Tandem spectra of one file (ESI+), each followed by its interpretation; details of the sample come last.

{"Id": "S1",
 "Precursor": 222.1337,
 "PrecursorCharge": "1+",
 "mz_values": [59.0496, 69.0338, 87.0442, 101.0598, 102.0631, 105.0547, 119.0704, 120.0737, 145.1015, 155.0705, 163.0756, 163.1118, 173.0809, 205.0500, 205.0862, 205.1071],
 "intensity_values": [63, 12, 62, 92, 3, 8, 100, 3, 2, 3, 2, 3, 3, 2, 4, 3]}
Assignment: Ion C9H20NO5+, likely [M+NH4]+ of C9H16O5; structure open. It comes off at 124 s.
Assigned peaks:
  m/z 59.0496 C3H7O+
  m/z 69.0338 C4H5O+
  m/z 87.0442 C4H7O2+
  m/z 101.0598 C5H9O2+
  m/z 105.0547 C4H9O3+
  m/z 119.0704 C5H11O3+
Ranked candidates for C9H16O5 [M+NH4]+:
  [(2R)-4-methoxy-4-oxobutan-2-yl] (3R)-3-hydroxybutanoate, COC(=O)CC(C)OC(=O)CC(C)O (in silico) 0.15
  other 0.85

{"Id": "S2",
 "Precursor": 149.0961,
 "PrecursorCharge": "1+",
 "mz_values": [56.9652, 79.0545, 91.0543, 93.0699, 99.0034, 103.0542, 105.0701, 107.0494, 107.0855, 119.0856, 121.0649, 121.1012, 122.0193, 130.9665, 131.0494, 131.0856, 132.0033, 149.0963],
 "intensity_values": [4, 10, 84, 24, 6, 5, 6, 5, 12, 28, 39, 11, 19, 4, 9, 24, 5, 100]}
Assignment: Composition C10H13O+; not identified further. It comes off at 109 s.
Assigned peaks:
  m/z 79.0545 C6H7+ loss of C4H6O
  m/z 91.0543 C7H7+ loss of C3H6O
  m/z 93.0699 C7H9+ loss of C3H4O
  m/z 103.0542 C8H7+ loss of C2H6O
  m/z 105.0701 C8H9+ loss of C2H4O
  m/z 107.0494 C7H7O+ loss of C3H6
  m/z 107.0855 C8H11+ loss of C2H2O
  m/z 119.0856 C9H11+ loss of CH2O
  m/z 121.0649 C8H9O+ loss of C2H4

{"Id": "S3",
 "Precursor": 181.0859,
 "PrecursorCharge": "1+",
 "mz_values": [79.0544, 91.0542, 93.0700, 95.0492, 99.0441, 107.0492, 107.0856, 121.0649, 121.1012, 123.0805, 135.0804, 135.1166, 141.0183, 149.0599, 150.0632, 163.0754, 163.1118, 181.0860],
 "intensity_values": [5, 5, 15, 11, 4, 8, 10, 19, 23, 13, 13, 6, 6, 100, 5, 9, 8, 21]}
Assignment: Composition C10H13O3+; not identified further. It comes off at 112 s.
Assigned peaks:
  m/z 79.0544 C6H7+
  m/z 91.0542 C7H7+ loss of C3H6O3
  m/z 93.0700 C7H9+ loss of C3H4O3
  m/z 95.0492 C6H7O+ loss of C4H6O2
  m/z 99.0441 C5H7O2+ loss of C5H6O
  m/z 107.0492 C7H7O+ loss of C3H6O2
  m/z 107.0856 C8H11+ loss of C2H2O3
  m/z 121.0649 C8H9O+ loss of C2H4O2
  m/z 123.0805 C8H11O+ loss of C2H2O2
  m/z 135.0804 C9H11O+ loss of CH2O2
  m/z 149.0599 C9H9O2+ loss of CH4O
  m/z 163.0754 C10H11O2+ loss of H2O
  m/z 181.0860 C10H13O3+ precursor

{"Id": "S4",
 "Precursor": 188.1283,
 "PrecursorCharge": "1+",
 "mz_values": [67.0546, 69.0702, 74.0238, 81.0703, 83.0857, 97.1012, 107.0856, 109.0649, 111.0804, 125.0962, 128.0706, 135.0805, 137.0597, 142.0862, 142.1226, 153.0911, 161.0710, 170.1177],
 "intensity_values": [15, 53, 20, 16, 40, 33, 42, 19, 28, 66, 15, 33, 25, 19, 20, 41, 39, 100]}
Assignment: Tentative composition C9H18NO3+. It comes off at 115 s.
Assigned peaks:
  m/z 67.0546 C5H7+
  m/z 69.0702 C5H9+
  m/z 74.0238 C2H4NO2+
  m/z 81.0703 C6H9+
  m/z 83.0857 C6H11+
  m/z 97.1012 C7H13+ loss of C2H5NO3
  m/z 107.0856 C8H11+ loss of CH7NO3
  m/z 109.0649 C7H9O+ loss of C2H9NO2
  m/z 111.0804 C7H11O+ loss of C2H7NO2
  m/z 125.0962 C8H13O+ loss of CH5NO2
  m/z 128.0706 C6H10NO2+ loss of C3H8O
  m/z 135.0805 C9H11O+ loss of 2 H2O + NH3
  m/z 142.0862 C7H12NO2+ loss of C2H6O
  m/z 142.1226 C8H16NO+ loss of CH2O2
  m/z 153.0911 C9H13O2+ loss of H2O + NH3
  m/z 170.1177 C9H16NO2+ loss of H2O

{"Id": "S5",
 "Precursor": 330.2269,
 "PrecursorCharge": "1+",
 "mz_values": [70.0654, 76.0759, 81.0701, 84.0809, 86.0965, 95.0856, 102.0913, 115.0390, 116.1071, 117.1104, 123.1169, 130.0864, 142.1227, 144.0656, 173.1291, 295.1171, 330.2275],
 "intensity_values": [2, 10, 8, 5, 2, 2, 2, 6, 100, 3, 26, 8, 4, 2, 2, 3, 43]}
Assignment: Ion C17H32NO5+, likely [M+H]+ of C17H31NO5; structure open. It comes off at 116 s.
Assigned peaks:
  m/z 76.0759 C3H10NO+
  m/z 81.0701 C6H9+
  m/z 84.0809 C5H10N+
  m/z 115.0390 C5H7O3+
  m/z 116.1071 C6H14NO+
  m/z 130.0864 C6H12NO2+
  m/z 142.1227 C8H16NO+
  m/z 330.2275 C17H32NO5+ precursor
Ranked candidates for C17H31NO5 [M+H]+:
  COCCN1C(C)(C)CC(OC(=O)CCCC(=O)O)CC1(C)C (in silico) 0.09
  COCCN1C(C)(C)CC(OC(=O)CCC(=O)OC)CC1(C)C (in silico) 0.06
  other 0.85

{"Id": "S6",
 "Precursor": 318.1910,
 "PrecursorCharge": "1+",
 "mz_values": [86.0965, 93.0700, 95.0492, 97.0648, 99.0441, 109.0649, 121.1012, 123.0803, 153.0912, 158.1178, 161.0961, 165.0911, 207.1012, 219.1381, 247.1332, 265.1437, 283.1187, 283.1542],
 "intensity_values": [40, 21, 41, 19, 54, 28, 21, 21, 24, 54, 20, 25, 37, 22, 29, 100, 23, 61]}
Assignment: Composition C15H28NO6+; not identified further. It comes off at 114 s.
Assigned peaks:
  m/z 93.0700 C7H9+
  m/z 95.0492 C6H7O+
  m/z 97.0648 C6H9O+
  m/z 99.0441 C5H7O2+
  m/z 109.0649 C7H9O+
  m/z 123.0803 C8H11O+
  m/z 153.0912 C9H13O2+
  m/z 158.1178 C8H16NO2+
  m/z 161.0961 C11H13O+
  m/z 165.0911 C10H13O2+
  m/z 207.1012 C12H15O3+
  m/z 219.1381 C14H19O2+ loss of CH9NO4
  m/z 247.1332 C15H19O3+ loss of H9NO3
  m/z 265.1437 C15H21O4+ loss of 2 H2O + NH3
  m/z 283.1542 C15H23O5+ loss of H2O + NH3

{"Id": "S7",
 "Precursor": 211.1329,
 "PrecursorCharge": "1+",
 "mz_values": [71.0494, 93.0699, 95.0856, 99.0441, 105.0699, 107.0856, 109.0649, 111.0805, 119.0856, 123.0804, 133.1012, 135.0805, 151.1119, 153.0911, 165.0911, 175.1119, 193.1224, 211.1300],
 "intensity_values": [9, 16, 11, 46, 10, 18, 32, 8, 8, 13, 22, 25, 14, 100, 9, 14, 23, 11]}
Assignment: Composition C12H19O3+; not identified further. It comes off at 116 s.
Assigned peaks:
  m/z 71.0494 C4H7O+
  m/z 93.0699 C7H9+
  m/z 95.0856 C7H11+
  m/z 99.0441 C5H7O2+
  m/z 105.0699 C8H9+
  m/z 107.0856 C8H11+
  m/z 109.0649 C7H9O+
  m/z 111.0805 C7H11O+
  m/z 119.0856 C9H11+ loss of C3H8O3
  m/z 123.0804 C8H11O+ loss of C4H8O2
  m/z 135.0805 C9H11O+ loss of C3H8O2
  m/z 151.1119 C10H15O+ loss of C2H4O2
  m/z 153.0911 C9H13O2+ loss of C3H6O
  m/z 165.0911 C10H13O2+ loss of C2H6O
  m/z 175.1119 C12H15O+ loss of 2 H2O
  m/z 193.1224 C12H17O2+ loss of H2O

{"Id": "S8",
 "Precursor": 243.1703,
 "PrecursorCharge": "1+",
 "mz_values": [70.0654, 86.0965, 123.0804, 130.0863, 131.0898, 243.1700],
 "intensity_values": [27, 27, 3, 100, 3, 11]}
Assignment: Ion C12H23N2O3+, likely [M+H]+ of C12H22N2O3; structure open. Class: Carboxylic acids and derivatives. It comes off at 108 s.
Assigned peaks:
  m/z 70.0654 C4H8N+
  m/z 86.0965 C5H12N+
  m/z 130.0863 C6H12NO2+
  m/z 243.1700 C12H23N2O3+ precursor

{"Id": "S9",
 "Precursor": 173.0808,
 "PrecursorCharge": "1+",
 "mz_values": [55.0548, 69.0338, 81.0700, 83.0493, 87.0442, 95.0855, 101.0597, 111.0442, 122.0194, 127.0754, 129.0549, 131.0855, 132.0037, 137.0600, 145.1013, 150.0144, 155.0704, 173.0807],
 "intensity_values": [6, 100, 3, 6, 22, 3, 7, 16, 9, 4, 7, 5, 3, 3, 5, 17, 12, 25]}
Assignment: Composition C8H13O4+; not identified further. May be an in-source fragment. It comes off at 124 s.
Assigned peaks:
  m/z 55.0548 C4H7+
  m/z 69.0338 C4H5O+
  m/z 83.0493 C5H7O+ loss of C3H6O3
  m/z 87.0442 C4H7O2+ loss of C4H6O2
  m/z 101.0597 C5H9O2+ loss of C3H4O2
  m/z 111.0442 C6H7O2+ loss of C2H6O2
  m/z 127.0754 C7H11O2+ loss of CH2O2
  m/z 129.0549 C6H9O3+ loss of C2H4O
  m/z 155.0704 C8H11O3+ loss of H2O
  m/z 173.0807 C8H13O4+ precursor

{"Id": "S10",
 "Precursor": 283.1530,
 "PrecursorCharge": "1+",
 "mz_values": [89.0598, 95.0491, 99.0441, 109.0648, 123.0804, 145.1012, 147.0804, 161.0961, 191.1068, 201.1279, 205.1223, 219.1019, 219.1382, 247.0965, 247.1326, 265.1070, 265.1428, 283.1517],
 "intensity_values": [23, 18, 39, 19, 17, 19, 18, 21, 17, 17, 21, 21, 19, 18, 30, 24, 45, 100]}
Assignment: Unassigned. It comes off at 117 s.

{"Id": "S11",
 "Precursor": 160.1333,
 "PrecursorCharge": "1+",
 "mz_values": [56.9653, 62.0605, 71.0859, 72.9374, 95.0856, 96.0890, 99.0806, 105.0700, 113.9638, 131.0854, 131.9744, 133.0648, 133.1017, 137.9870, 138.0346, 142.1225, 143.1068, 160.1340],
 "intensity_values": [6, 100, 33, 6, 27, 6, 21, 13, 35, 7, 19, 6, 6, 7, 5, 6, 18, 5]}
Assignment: Composition C8H18NO2+; not identified further. Class: Organonitrogen compounds. It comes off at 115 s.
Assigned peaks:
  m/z 62.0605 C2H8NO+ loss of C6H10O
  m/z 71.0859 C5H11+ loss of C3H7NO2
  m/z 95.0856 C7H11+ loss of CH7NO2
  m/z 99.0806 C6H11O+ loss of C2H7NO
  m/z 142.1225 C8H16NO+ loss of H2O
  m/z 143.1068 C8H15O2+ loss of NH3
  m/z 160.1340 C8H18NO2+ precursor

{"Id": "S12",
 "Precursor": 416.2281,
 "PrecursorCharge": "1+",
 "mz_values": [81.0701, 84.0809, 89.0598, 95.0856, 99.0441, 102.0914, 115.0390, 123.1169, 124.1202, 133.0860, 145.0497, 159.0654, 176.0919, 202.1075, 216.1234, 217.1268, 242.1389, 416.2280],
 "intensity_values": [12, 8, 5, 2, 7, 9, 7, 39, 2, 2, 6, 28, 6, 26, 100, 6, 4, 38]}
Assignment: Ion C20H34NO8+, likely [M+H]+ of C20H33NO8; structure open. It comes off at 114 s.
Assigned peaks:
  m/z 81.0701 C6H9+
  m/z 84.0809 C5H10N+
  m/z 89.0598 C4H9O2+
  m/z 99.0441 C5H7O2+
  m/z 102.0914 C5H12NO+
  m/z 115.0390 C5H7O3+
  m/z 145.0497 C6H9O4+
  m/z 159.0654 C7H11O4+
  m/z 176.0919 C7H14NO4+
  m/z 202.1075 C9H16NO4+
  m/z 216.1234 C10H18NO4+
  m/z 416.2280 C20H34NO8+ precursor

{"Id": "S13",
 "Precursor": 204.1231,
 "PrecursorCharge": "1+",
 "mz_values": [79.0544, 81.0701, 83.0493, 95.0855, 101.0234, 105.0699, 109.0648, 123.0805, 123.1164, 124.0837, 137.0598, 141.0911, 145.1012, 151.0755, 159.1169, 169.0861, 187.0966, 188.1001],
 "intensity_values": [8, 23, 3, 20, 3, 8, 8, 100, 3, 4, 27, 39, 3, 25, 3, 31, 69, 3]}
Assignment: Composition C9H18NO4+; not identified further. It comes off at 110 s.
Assigned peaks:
  m/z 79.0544 C6H7+
  m/z 81.0701 C6H9+
  m/z 95.0855 C7H11+
  m/z 105.0699 C8H9+ loss of CH9NO4
  m/z 109.0648 C7H9O+ loss of C2H9NO3
  m/z 123.0805 C8H11O+ loss of CH7NO3
  m/z 137.0598 C8H9O2+ loss of CH9NO2
  m/z 141.0911 C8H13O2+ loss of CH5NO2
  m/z 151.0755 C9H11O2+ loss of 2 H2O + NH3
  m/z 169.0861 C9H13O3+ loss of H2O + NH3
  m/z 187.0966 C9H15O4+ loss of NH3

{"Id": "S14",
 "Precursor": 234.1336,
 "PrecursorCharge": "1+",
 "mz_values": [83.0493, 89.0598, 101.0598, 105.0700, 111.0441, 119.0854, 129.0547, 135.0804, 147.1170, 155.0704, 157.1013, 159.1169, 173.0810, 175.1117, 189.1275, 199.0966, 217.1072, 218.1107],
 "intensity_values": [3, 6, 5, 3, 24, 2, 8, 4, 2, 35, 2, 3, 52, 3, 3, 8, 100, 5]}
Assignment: Composition C10H20NO5+; not identified further. It comes off at 125 s.
Assigned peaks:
  m/z 89.0598 C4H9O2+
  m/z 101.0598 C5H9O2+
  m/z 111.0441 C6H7O2+
  m/z 129.0547 C6H9O3+
  m/z 155.0704 C8H11O3+ loss of C2H9NO2
  m/z 173.0810 C8H13O4+ loss of C2H7NO
  m/z 199.0966 C10H15O4+ loss of H2O + NH3
  m/z 217.1072 C10H17O5+ loss of NH3

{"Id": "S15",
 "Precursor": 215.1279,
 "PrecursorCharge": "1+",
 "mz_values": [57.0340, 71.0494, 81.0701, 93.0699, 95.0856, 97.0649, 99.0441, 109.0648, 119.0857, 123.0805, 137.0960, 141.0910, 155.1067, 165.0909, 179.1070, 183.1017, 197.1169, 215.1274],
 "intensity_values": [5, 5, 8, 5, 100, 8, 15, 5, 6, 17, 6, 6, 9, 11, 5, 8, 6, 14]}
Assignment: Composition C11H19O4+; not identified further. It comes off at 108 s.
Assigned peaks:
  m/z 57.0340 C3H5O+
  m/z 71.0494 C4H7O+
  m/z 81.0701 C6H9+
  m/z 93.0699 C7H9+
  m/z 95.0856 C7H11+
  m/z 97.0649 C6H9O+
  m/z 99.0441 C5H7O2+
  m/z 109.0648 C7H9O+
  m/z 119.0857 C9H11+ loss of C2H8O4
  m/z 123.0805 C8H11O+ loss of C3H8O3
  m/z 137.0960 C9H13O+ loss of C2H6O3
  m/z 141.0910 C8H13O2+ loss of C3H6O2
  m/z 155.1067 C9H15O2+ loss of C2H4O2
  m/z 165.0909 C10H13O2+ loss of CH6O2
  m/z 179.1070 C11H15O2+ loss of 2 H2O
  m/z 183.1017 C10H15O3+ loss of CH4O
  m/z 197.1169 C11H17O3+ loss of H2O
  m/z 215.1274 C11H19O4+ precursor

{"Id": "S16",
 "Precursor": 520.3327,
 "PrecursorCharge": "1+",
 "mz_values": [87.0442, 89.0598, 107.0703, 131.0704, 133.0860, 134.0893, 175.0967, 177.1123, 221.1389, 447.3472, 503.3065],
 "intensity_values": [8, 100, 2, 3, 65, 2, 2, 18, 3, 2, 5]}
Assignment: [M+NH4]+, C22H46O12, OCCOCCOCCOCCOCCOCCOCCOCCOCCOCCOCCO, undecaethylene glycol [level 2]. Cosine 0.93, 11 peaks. It comes off at 122 s.
Assigned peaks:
  m/z 87.0442 C4H7O2+
  m/z 89.0598 C4H9O2+ (*CCOCCO)
  m/z 131.0704 C6H11O3+
  m/z 175.0967 C8H15O4+
  m/z 177.1123 C8H17O4+ (*CCOCCOCCOCCO)
  m/z 221.1389 C10H21O5+ (*CCOCCOCCOCCOCCO)
  m/z 503.3065 C22H47O12+ loss of NH3

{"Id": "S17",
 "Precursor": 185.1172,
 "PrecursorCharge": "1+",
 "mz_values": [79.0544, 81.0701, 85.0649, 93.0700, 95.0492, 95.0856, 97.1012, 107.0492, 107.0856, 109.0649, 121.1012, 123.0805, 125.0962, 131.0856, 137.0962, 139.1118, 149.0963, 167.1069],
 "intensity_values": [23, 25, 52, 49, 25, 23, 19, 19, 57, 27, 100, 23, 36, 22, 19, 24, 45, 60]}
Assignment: Composition C10H17O3+; not identified further. It comes off at 118 s.
Assigned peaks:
  m/z 79.0544 C6H7+
  m/z 81.0701 C6H9+
  m/z 85.0649 C5H9O+
  m/z 93.0700 C7H9+ loss of C3H8O3
  m/z 95.0492 C6H7O+ loss of C4H10O2
  m/z 95.0856 C7H11+ loss of C3H6O3
  m/z 97.1012 C7H13+ loss of C3H4O3
  m/z 107.0492 C7H7O+ loss of C3H10O2
  m/z 107.0856 C8H11+ loss of C2H6O3
  m/z 109.0649 C7H9O+ loss of C3H8O2
  m/z 123.0805 C8H11O+ loss of C2H6O2
  m/z 125.0962 C8H13O+ loss of C2H4O2
  m/z 137.0962 C9H13O+ loss of CH4O2
  m/z 139.1118 C9H15O+ loss of CH2O2
  m/z 167.1069 C10H15O2+ loss of H2O

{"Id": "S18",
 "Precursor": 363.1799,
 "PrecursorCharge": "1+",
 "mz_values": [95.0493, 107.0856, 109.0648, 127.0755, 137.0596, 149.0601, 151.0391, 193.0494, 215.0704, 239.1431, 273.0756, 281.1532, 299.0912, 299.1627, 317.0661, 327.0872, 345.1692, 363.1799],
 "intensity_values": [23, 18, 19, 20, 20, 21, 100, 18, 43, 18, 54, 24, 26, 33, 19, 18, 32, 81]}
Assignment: Composition C20H27O6+; not identified further. It comes off at 126 s.
Assigned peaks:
  m/z 95.0493 C6H7O+
  m/z 107.0856 C8H11+
  m/z 109.0648 C7H9O+
  m/z 127.0755 C7H11O2+
  m/z 137.0596 C8H9O2+
  m/z 149.0601 C9H9O2+
  m/z 151.0391 C8H7O3+
  m/z 193.0494 C10H9O4+
  m/z 215.0704 C13H11O3+
  m/z 239.1431 C17H19O+
  m/z 281.1532 C19H21O2+ loss of CH6O4
  m/z 345.1692 C20H25O5+ loss of H2O
  m/z 363.1799 C20H27O6+ precursor

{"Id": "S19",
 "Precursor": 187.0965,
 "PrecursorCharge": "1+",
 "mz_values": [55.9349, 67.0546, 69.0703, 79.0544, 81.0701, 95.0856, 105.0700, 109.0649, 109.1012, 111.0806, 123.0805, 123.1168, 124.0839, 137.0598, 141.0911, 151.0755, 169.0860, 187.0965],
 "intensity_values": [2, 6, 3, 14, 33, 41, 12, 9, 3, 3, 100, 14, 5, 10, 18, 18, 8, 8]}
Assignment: Composition C9H15O4+; not identified further. Possibly an in-source product of S13. It comes off at 110 s.
Assigned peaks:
  m/z 67.0546 C5H7+
  m/z 79.0544 C6H7+
  m/z 81.0701 C6H9+
  m/z 95.0856 C7H11+ loss of C2H4O4
  m/z 105.0700 C8H9+ loss of CH6O4
  m/z 109.0649 C7H9O+ loss of C2H6O3
  m/z 123.0805 C8H11O+ loss of CH2O2 + H2O
  m/z 137.0598 C8H9O2+ loss of CH6O2
  m/z 141.0911 C8H13O2+ loss of CH2O2
  m/z 151.0755 C9H11O2+ loss of 2 H2O
  m/z 169.0860 C9H13O3+ loss of H2O
  m/z 187.0965 C9H15O4+ precursor

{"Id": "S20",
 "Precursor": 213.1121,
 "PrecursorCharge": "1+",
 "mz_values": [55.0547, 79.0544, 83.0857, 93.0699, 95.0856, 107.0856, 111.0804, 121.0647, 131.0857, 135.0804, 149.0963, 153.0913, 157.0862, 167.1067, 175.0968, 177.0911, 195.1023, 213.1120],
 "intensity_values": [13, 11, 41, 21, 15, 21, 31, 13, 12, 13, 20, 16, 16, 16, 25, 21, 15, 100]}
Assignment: Composition C11H17O4+; not identified further. It comes off at 113 s.
Assigned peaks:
  m/z 55.0547 C4H7+
  m/z 79.0544 C6H7+
  m/z 83.0857 C6H11+
  m/z 93.0699 C7H9+
  m/z 95.0856 C7H11+
  m/z 107.0856 C8H11+
  m/z 111.0804 C7H11O+
  m/z 121.0647 C8H9O+ loss of C3H8O3
  m/z 135.0804 C9H11O+ loss of C2H6O3
  m/z 153.0913 C9H13O2+ loss of C2H4O2
  m/z 157.0862 C8H13O3+ loss of C3H4O
  m/z 167.1067 C10H15O2+ loss of CH2O2
  m/z 175.0968 C8H15O4+ loss of C3H2
  m/z 177.0911 C11H13O2+ loss of 2 H2O
  m/z 195.1023 C11H15O3+ loss of H2O
  m/z 213.1120 C11H17O4+ precursor

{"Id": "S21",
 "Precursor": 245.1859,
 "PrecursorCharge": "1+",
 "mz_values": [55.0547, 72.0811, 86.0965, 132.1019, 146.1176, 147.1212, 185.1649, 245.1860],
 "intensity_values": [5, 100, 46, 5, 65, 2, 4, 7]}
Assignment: Composition C12H25N2O3+; not identified further. Class: Carboxylic acids and derivatives. It comes off at 119 s.
Assigned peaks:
  m/z 55.0547 C4H7+
  m/z 72.0811 C4H10N+
  m/z 86.0965 C5H12N+
  m/z 132.1019 C6H14NO2+
  m/z 146.1176 C7H16NO2+ loss of C5H9NO
  m/z 185.1649 C10H21N2O+ loss of C2H4O2
  m/z 245.1860 C12H25N2O3+ precursor

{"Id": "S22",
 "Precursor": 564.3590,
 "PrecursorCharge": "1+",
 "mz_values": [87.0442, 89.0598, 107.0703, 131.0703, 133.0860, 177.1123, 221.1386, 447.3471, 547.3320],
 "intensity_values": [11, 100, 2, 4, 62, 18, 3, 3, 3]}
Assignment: [M+NH4]+ of dodecaethylene glycol (C24H50O13); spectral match. OCCOCCOCCOCCOCCOCCOCCOCCOCCOCCOCCOCCO. It comes off at 126 s.
Assigned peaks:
  m/z 87.0442 C4H7O2+
  m/z 89.0598 C4H9O2+ (*CCOCCO)
  m/z 131.0703 C6H11O3+
  m/z 177.1123 C8H17O4+ (*CCOCCOCCOCCO)
  m/z 221.1386 C10H21O5+ (*CCOCCOCCOCCOCCO)
  m/z 547.3320 C24H51O13+ loss of NH3

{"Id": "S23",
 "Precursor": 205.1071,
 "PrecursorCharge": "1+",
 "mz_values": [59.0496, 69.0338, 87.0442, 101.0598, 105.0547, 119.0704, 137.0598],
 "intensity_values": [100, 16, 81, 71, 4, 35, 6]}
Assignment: Ion C9H17O5+, likely [M+H]+ of C9H16O5; structure open. It comes off at 124 s.
Assigned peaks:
  m/z 59.0496 C3H7O+
  m/z 69.0338 C4H5O+
  m/z 87.0442 C4H7O2+
  m/z 101.0598 C5H9O2+
  m/z 105.0547 C4H9O3+
  m/z 119.0704 C5H11O3+ loss of C4H6O2
  m/z 137.0598 C8H9O2+ loss of CH8O3
Ranked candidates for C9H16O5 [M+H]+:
  [(2R)-4-methoxy-4-oxobutan-2-yl] (3R)-3-hydroxybutanoate, COC(=O)CC(C)OC(=O)CC(C)O (in silico) 0.11
  other 0.89

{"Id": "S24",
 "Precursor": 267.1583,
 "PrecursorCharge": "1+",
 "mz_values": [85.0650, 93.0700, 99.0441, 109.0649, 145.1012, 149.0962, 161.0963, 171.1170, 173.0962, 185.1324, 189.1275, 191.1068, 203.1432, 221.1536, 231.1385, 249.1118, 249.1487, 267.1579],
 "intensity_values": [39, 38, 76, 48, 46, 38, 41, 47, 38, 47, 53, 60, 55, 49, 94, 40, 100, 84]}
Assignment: Composition C15H23O4+; not identified further. It comes off at 122 s.
Assigned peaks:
  m/z 85.0650 C5H9O+
  m/z 93.0700 C7H9+
  m/z 99.0441 C5H7O2+
  m/z 109.0649 C7H9O+
  m/z 161.0963 C11H13O+
  m/z 171.1170 C13H15+ loss of C2H8O4
  m/z 173.0962 C12H13O+ loss of C3H10O3
  m/z 185.1324 C14H17+ loss of CH6O4
  m/z 189.1275 C13H17O+ loss of C2H6O3
  m/z 191.1068 C12H15O2+ loss of C3H8O2
  m/z 203.1432 C14H19O+ loss of CH2O2 + H2O
  m/z 221.1536 C14H21O2+ loss of CH2O2
  m/z 231.1385 C15H19O2+ loss of 2 H2O
  m/z 249.1487 C15H21O3+ loss of H2O
  m/z 267.1579 C15H23O4+ precursor

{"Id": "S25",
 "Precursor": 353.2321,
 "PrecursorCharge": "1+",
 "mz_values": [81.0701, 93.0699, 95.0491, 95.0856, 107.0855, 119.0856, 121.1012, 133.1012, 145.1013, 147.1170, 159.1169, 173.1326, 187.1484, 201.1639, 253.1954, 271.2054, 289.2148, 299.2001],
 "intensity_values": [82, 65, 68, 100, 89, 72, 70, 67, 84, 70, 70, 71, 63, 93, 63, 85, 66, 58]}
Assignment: Ion C20H33O5+, likely [M+H]+ of C20H32O5; structure open. It comes off at 125 s.
Assigned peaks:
  m/z 81.0701 C6H9+
  m/z 93.0699 C7H9+
  m/z 95.0491 C6H7O+
  m/z 95.0856 C7H11+
  m/z 107.0855 C8H11+
  m/z 119.0856 C9H11+
  m/z 187.1484 C14H19+
  m/z 201.1639 C15H21+
  m/z 253.1954 C19H25+
  m/z 271.2054 C19H27O+ loss of CH6O4
  m/z 299.2001 C20H27O2+ loss of 3 H2O

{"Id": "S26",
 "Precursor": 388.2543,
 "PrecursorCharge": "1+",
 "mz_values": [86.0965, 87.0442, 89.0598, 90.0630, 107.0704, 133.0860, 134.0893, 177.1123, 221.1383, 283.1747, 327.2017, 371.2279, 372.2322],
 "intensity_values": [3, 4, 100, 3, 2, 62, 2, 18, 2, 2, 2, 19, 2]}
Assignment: Octaethylene glycol, OCCOCCOCCOCCOCCOCCOCCOCCO; C16H34O9, [M+NH4]+. No standard was run. Class: Organooxygen compounds. It comes off at 109 s.
Assigned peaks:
  m/z 89.0598 C4H9O2+ (*CCOCCO)
  m/z 177.1123 C8H17O4+ (*CCOCCOCCOCCO)
  m/z 371.2279 C16H35O9+ loss of NH3
Ranked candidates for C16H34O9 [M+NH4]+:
  Octaethylene glycol, OCCOCCOCCOCCOCCOCCOCCOCCO 0.90
  other 0.10

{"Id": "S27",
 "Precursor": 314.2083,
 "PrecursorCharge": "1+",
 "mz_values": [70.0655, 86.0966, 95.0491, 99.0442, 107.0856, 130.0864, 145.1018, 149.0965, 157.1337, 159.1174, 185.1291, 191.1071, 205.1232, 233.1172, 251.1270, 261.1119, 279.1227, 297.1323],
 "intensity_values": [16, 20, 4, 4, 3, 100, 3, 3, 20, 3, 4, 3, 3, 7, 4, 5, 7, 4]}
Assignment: Ion C15H28N3O4+, likely [M+H]+ of C15H27N3O4; structure open. It comes off at 119 s.
Assigned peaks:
  m/z 70.0655 C4H8N+
  m/z 86.0966 C5H12N+
  m/z 130.0864 C6H12NO2+
  m/z 157.1337 C8H17N2O+
  m/z 185.1291 C9H17N2O2+

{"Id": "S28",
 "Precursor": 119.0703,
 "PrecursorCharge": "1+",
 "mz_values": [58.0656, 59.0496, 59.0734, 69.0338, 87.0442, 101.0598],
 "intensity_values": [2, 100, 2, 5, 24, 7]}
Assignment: Composition C5H11O3+; not identified further. It comes off at 124 s.
Assigned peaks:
  m/z 59.0496 C3H7O+ loss of C2H4O2
  m/z 69.0338 C4H5O+ loss of CH6O2
  m/z 87.0442 C4H7O2+ loss of CH4O
  m/z 101.0598 C5H9O2+ loss of H2O

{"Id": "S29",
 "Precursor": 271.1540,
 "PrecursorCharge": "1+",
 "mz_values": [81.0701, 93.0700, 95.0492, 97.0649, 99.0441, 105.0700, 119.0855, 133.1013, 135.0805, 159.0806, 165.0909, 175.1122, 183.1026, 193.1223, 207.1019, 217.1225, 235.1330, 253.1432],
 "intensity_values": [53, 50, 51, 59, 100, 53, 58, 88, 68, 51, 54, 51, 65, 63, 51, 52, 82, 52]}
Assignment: Composition C14H23O5+; not identified further. It comes off at 118 s.
Assigned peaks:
  m/z 81.0701 C6H9+
  m/z 93.0700 C7H9+
  m/z 95.0492 C6H7O+
  m/z 97.0649 C6H9O+
  m/z 99.0441 C5H7O2+
  m/z 105.0700 C8H9+
  m/z 119.0855 C9H11+
  m/z 135.0805 C9H11O+
  m/z 159.0806 C11H11O+
  m/z 165.0909 C10H13O2+
  m/z 175.1122 C12H15O+ loss of C2H8O4
  m/z 183.1026 C10H15O3+ loss of C4H8O2
  m/z 193.1223 C12H17O2+ loss of C2H6O3
  m/z 207.1019 C12H15O3+ loss of C2H8O2
  m/z 217.1225 C14H17O2+ loss of 3 H2O
  m/z 235.1330 C14H19O3+ loss of 2 H2O
  m/z 253.1432 C14H21O4+ loss of H2O

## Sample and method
Source given for the study: environmental samples
Instrument: Q Exactive
Preparation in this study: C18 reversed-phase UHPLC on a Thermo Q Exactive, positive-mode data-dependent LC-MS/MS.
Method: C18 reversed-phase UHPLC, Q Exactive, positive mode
Data set: EMP 500 Metabolomics
Tags: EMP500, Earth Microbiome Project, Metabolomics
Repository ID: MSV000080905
